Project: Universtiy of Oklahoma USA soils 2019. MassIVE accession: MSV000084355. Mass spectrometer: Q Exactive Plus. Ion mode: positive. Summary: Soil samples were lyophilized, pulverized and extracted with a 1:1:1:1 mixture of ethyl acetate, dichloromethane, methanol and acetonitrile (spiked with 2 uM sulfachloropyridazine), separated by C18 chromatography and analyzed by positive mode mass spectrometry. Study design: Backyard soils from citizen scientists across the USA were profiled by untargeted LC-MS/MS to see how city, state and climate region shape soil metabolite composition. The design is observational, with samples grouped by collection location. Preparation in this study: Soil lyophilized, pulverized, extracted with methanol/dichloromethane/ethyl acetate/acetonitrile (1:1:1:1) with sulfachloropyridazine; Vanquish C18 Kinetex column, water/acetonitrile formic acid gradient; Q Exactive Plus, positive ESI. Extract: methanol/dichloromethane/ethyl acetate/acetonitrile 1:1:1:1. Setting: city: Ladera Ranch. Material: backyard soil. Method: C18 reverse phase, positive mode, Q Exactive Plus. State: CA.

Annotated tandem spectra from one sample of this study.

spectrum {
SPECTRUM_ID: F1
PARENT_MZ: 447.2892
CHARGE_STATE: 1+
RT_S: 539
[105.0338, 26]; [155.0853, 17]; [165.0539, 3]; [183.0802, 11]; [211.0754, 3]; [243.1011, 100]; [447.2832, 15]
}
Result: Formula only (level 4): ion C30H39O3+; adduct uncertain.
Peak formulas, by exact mass: m/z 105.0338 C7H5O+; m/z 155.0853 C12H11+; m/z 183.0802 C13H11O+; m/z 243.1011 C15H15O3+

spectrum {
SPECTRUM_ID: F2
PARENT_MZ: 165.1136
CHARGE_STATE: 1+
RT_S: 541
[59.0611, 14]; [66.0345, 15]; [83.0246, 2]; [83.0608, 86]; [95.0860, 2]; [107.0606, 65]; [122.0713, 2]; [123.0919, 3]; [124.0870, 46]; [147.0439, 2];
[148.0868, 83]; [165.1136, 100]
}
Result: The ion is C8H13N4+.
Peak formulas, by exact mass: m/z 59.0611 C2H7N2+; m/z 66.0345 C4H4N+ loss of C4H9N3; m/z 83.0608 C4H7N2+ loss of C4H6N2; m/z 107.0606 C6H7N2+ loss of C2H6N2; m/z 124.0870 C6H10N3+ loss of C2H3N; m/z 148.0868 C8H10N3+ loss of NH3; m/z 165.1136 C8H13N4+ precursor

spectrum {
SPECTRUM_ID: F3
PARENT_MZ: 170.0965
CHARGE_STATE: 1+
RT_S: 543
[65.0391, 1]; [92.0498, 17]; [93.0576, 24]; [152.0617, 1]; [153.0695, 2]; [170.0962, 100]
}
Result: The ion is C12H12N+.
Peak formulas, by exact mass: m/z 92.0498 C6H6N+ loss of C6H6; m/z 93.0576 C6H7N+•; m/z 153.0695 C12H9+ loss of NH3; m/z 170.0962 C12H12N+ precursor
